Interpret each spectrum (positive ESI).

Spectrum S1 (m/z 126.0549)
126.0551 (100, precursor), 116.9721 (5), 108.0444 (11, C6H6NO+), 108.0112 (12), 107.9504 (25), 102.9702 (8), 102.9562 (9), 102.9483 (8), 98.0600 (70, C5H8NO+), 90.9476 (6), 89.9398 (20), 84.9598 (24), 84.9456 (5), 84.9371 (4), 84.0443 (23, C4H6NO+), 82.0651 (5, C5H8N+), 80.0495 (31, C5H6N+), 71.9293 (9), 70.0652 (9, C4H8N+), 56.0498 (4, C3H6N+), 55.0546 (6, C4H7+), 55.0181 (6, C3H3O+)
Interpretation: Composition C6H8NO2+; not identified further. May be an in-source fragment. Estimated probability 0.95. It comes off at 2.9 min.

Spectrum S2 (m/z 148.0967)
148.0969 (11, precursor), 130.0499 (73), 130.0292 (5), 130.0083 (2), 102.0914 (33, C5H12NO+), 102.0549 (40, C4H8NO2+), 97.0078 (2), 90.9031 (1), 85.0283 (1), 84.0444 (100, C4H6NO+), 76.9900 (1), 74.0601 (14, C3H8NO+), 74.0237 (7, C2H4NO2+), 68.9397 (1), 59.0495 (2), 58.0654 (28, C3H8N+), 56.0498 (16, C3H6N+)
Interpretation: Composition C6H14NO3+; not identified further. Estimated probability 1.00. It comes off at 3.2 min.

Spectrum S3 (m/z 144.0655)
144.0655 (100, precursor), 132.9668 (6), 126.0550 (13, C6H8NO2+), 120.9650 (8), 117.9796 (14), 116.9719 (50), 108.0556 (12), 102.9561 (6), 102.0548 (20, C4H8NO2+), 98.0963 (37), 98.0601 (80, C5H8NO+), 85.0648 (25, C5H9O+), 85.0284 (34, C4H5O2+), 84.9597 (8), 84.0808 (19), 82.0526 (11), 74.0601 (12, C3H8NO+), 70.0651 (16, C4H8N+), 60.0446 (8, C2H6NO+), 58.9429 (6), 56.0498 (16, C3H6N+), 55.9347 (7)
Interpretation: Composition C6H10NO3+; not identified further. Estimated probability 0.98. It comes off at 3.4 min.

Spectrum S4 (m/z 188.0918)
188.0921 (46, precursor), 116.0706 (19, C5H10NO2+), 88.0214 (3), 72.0808 (3), 70.0652 (100, C4H8N+)
Interpretation: Ion C8H14NO4+, likely [M+H]+ of C8H13NO4; structure open. Estimated probability 0.94. It comes off at 3.4 min.
Chance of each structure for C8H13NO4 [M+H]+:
  2-[(2S)-pyrrolidine-2-carbonyl]oxypropanoic acid, CC(OC(=O)C1CCCN1)C(=O)O, p=0.10
  none of these, p=0.90

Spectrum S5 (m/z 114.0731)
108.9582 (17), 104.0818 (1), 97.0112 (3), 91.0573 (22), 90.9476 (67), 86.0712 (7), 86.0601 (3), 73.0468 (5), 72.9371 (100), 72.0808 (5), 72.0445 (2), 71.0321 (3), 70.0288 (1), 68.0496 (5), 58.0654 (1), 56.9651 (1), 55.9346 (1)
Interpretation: No annotation. It comes off at 2.9 min.

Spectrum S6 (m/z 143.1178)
143.1179 (100, precursor), 132.9764 (2), 126.1152 (8), 125.1071 (7, C7H13N2+), 125.0708 (3), 125.0233 (9), 120.0234 (3), 116.9660 (7), 115.0865 (2), 114.9640 (4), 113.9634 (2), 97.0288 (3), 91.9479 (3), 90.9475 (4), 87.0914 (3), 84.0808 (38, C5H10N+), 83.0604 (3), 73.9376 (2), 72.9373 (4), 69.0335 (5, C4H5O+), 58.0654 (79, C3H8N+), 57.0701 (5, C4H9+)
Interpretation: Composition C7H15N2O+; not identified further. Estimated probability 0.98. It comes off at 2.9 min.

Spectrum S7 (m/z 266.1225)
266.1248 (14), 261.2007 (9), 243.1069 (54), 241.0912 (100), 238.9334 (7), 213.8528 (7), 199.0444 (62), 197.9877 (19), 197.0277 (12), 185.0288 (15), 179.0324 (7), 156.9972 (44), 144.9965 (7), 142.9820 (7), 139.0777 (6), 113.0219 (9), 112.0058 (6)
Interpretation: No confident match or formula. It comes off at 3.5 min.

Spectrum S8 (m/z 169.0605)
169.0612 (14, precursor), 152.0057 (3), 151.0502 (32, C7H7N2O2+), 141.0658 (40, C6H9N2O2+), 124.8697 (2), 123.0552 (100, C6H7N2O+), 81.0444 (3), 51.8937 (2)
Interpretation: Ion C7H9N2O3+, likely [M+H]+ of C7H8N2O3; structure open. Estimated probability 1.00. It comes off at 3.6 min.

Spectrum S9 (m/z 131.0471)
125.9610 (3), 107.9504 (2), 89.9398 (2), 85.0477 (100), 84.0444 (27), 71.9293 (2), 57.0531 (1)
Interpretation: Unassigned. It comes off at 3.1 min.

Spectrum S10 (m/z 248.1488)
248.1490 (100, precursor), 189.0757 (18, C8H13O5+), 145.0495 (4), 144.1021 (2, C7H14NO2+), 105.0548 (2), 103.0389 (9, C4H7O3+), 87.0439 (3), 85.0284 (54, C4H5O2+), 60.0810 (11, C3H10N+)
Interpretation: CAR 4:0;O, C11H21NO5, [M+H]+ (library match). It comes off at 3.7 min.

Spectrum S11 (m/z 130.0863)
130.0863 (14, precursor), 125.9611 (2), 120.0236 (2), 107.9505 (1), 107.0008 (1), 102.0219 (1), 97.0075 (7), 90.9476 (2), 88.9525 (1), 86.0059 (1), 84.0808 (28, C5H10N+), 84.0444 (100, C4H6NO+), 78.9971 (1), 72.9372 (2), 71.9293 (1), 70.9419 (2), 70.0653 (1), 56.0498 (3), 55.9348 (3)
Interpretation: Composition C6H12NO2+; not identified further. Estimated probability 1.00. It comes off at 3.1 min.

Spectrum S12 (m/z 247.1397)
247.1398 (100, precursor), 230.1133 (3, C9H16N3O4+), 229.1297 (2, C9H17N4O3+), 213.0871 (1), 212.1030 (1, C9H14N3O3+), 205.1186 (1, C8H17N2O4+), 188.0916 (20, C8H14NO4+), 187.1075 (9, C8H15N2O3+), 175.1189 (20, C6H15N4O2+), 169.0969 (1, C8H13N2O2+), 158.0923 (2, C6H12N3O2+), 144.1018 (2, C7H14NO2+), 142.0863 (2, C7H12NO2+), 116.0705 (4, C5H10NO2+), 115.0865 (5, C5H11N2O+), 114.0548 (2), 113.0708 (3, C5H9N2O+), 112.0868 (3, C5H10N3+), 90.0549 (1, C3H8NO2+), 74.0599 (1, C3H8NO+), 70.0650 (4, C4H8N+), 60.0558 (2)
Interpretation: Level 3: related to the [M+H]+ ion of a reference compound, CCC(=O)NC(CCCN=C(N)N)C(=O)O, with +O (+15.9949 Da). That gives C9H18N4O4 ([M+H]+). Most simply an extra oxygen (hydroxylated or oxidized form), position undetermined. The scaffold is a hypothesis. It comes off at 2.7 min.

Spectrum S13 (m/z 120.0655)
120.0655 (8, precursor), 116.9514 (2), 115.8897 (1), 103.0541 (3), 102.0550 (26, C4H8NO2+), 102.0209 (1), 97.0076 (19), 93.0697 (1), 92.0575 (2), 92.0075 (3), 84.0444 (4, C4H6NO+), 83.0729 (8), 82.0652 (16), 78.9969 (2), 78.9307 (2), 74.0601 (100, C3H8NO+), 59.9303 (1), 57.0337 (4), 56.0498 (56, C3H6N+)
Interpretation: Composition C4H10NO3+; not identified further. Estimated probability 1.00. It comes off at 3.4 min.

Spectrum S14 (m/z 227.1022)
227.1025 (58, precursor), 209.0918 (14, C10H13N2O3+), 209.0555 (5), 191.0459 (4), 181.0971 (26, C9H13N2O2+), 181.0613 (3), 179.0451 (3), 139.0502 (3), 125.0347 (3), 116.0705 (100, C5H10NO2+), 100.0503 (2), 84.0443 (38, C4H6NO+ (*C1CCC(=O)N1)), 83.0607 (3), 70.0652 (22, C4H8N+ pyrrolinium (proline/pyrrolidine immonium))
Interpretation: Putatively PyroGlu-Pro (C10H14N2O4, [M+H]+): O=C1CCC(C(=O)N2CCCC2C(=O)O)N1. It comes off at 2.7 min.

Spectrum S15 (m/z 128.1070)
128.1069 (89, precursor), 123.0141 (5), 118.0347 (8), 110.0964 (62, C7H12N+), 110.0603 (7), 108.0806 (24), 105.0033 (16), 100.1122 (5, C6H14N+), 100.0757 (19, C5H10NO+), 100.0243 (15), 95.0729 (8), 93.0697 (11, C7H9+), 86.9927 (5), 83.0856 (5, C6H11+), 82.0651 (100, C5H8N+), 72.0445 (7, C3H6NO+), 71.0730 (26), 70.0651 (8, C4H8N+), 69.0699 (8, C5H9+), 56.0498 (9, C3H6N+), 55.9347 (6), 55.0545 (23, C4H7+)
Interpretation: Composition C7H14NO+; not identified further. Estimated probability 0.99. It comes off at 2.9 min.

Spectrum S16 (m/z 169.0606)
169.0612 (32, precursor), 151.0228 (4), 141.0660 (48, C6H9N2O2+), 126.0549 (9, C6H8NO2+), 124.0390 (6, C6H6NO2+), 123.0548 (3), 113.0711 (12, C5H9N2O+), 112.0388 (3), 100.0757 (7), 96.0443 (10, C5H6NO+), 84.0444 (100, C4H6NO+)
Interpretation: Ion C7H9N2O3+, likely [M+H]+ of C7H8N2O3; structure open. Estimated probability 0.71. It comes off at 2.9 min.
Chance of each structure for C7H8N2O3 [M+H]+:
  3,7,8,8a-tetrahydro-2H-pyrrolo[1,2-a]pyrazine-1,4,6-trione, O=C1NCC(=O)N2C(=O)CCC12, p=0.13
  4,7,8,8a-tetrahydropyrrolo[1,2-a]pyrazine-1,3,6-trione, O=C1CN2C(=O)CCC2C(=O)N1, p=0.08
  none of these, p=0.79

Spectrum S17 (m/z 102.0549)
102.0550 (21, precursor), 97.0076 (14), 87.0679 (46), 85.0652 (3), 85.0283 (12, C4H5O2+), 84.0889 (3), 84.0811 (3), 84.0444 (100, C4H6NO+), 74.0964 (6), 74.0679 (2), 74.0600 (8, C3H8NO+), 74.0237 (7, C2H4NO2+), 72.0808 (2), 72.0445 (3), 70.0654 (2), 61.0400 (3), 60.0447 (33, C2H6NO+), 59.0494 (4, C3H7O+), 58.0654 (13, C3H8N+), 57.0701 (3), 56.9650 (4), 56.0498 (63, C3H6N+)
Interpretation: Composition C4H8NO2+; not identified further. Estimated probability 1.00. It comes off at 3.2 min.

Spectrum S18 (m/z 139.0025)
139.0028 (4, precursor), 129.0183 (7), 122.0601 (4), 122.0261 (3), 121.0412 (4), 121.0285 (8), 115.9701 (1), 113.9639 (2), 111.0552 (1), 111.0438 (1), 111.0077 (63, C5H3O3+), 87.0078 (1), 68.9972 (100, C3HO2+), 67.0182 (1), 56.9425 (1), 55.0182 (5, C3H3O+)
Interpretation: Composition C6H3O4+; not identified further. Estimated probability 1.00. It comes off at 2.8 min.
Chance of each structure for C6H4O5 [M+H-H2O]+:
  2-hydroxy-6-oxopyran-4-carboxylic acid, O=C(O)c1cc(O)oc(=O)c1, p=0.05
  4-hydroxy-6-oxopyran-3-carboxylic acid, O=C(O)c1coc(=O)cc1O, p=0.05
  4-hydroxy-6-oxopyran-2-carboxylic acid, O=C(O)c1cc(O)cc(=O)o1, p=0.04
  none of these, p=0.86

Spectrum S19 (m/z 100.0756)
100.0757 (100, precursor), 98.0072 (3), 97.0095 (4), 95.0188 (2), 89.0019 (2), 83.0855 (4), 83.0492 (2, C5H7O+), 82.0651 (8, C5H8N+), 82.0285 (3), 82.0137 (4), 77.0083 (7), 72.0808 (10, C4H10N+), 72.0444 (12, C3H6NO+), 70.0652 (2, C4H8N+), 59.0494 (3, C3H7O+), 58.9981 (7), 58.0653 (4, C3H8N+), 57.9351 (3), 56.0499 (8, C3H6N+), 55.0546 (9, C4H7+), 55.0182 (3, C3H3O+), 54.0341 (2, C3H4N+)
Interpretation: Composition C5H10NO+; not identified further. Estimated probability 1.00. It comes off at 2.8 min.

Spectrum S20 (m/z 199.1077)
199.1079 (100, precursor), 155.0815 (66, C7H11N2O2+), 137.1071 (2), 137.0713 (7, C7H9N2O+), 122.0467 (2), 100.0756 (22, C5H10NO+), 87.0442 (2), 74.0965 (72, C4H12N+)
Interpretation: Composition C9H15N2O3+; not identified further. Estimated probability 0.99. It comes off at 3.0 min.

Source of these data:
Source: Homo sapiens
Material: cord serum
Method: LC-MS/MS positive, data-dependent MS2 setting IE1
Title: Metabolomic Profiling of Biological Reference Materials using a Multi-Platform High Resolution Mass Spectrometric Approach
Tags: Metabolomics, Biofluid
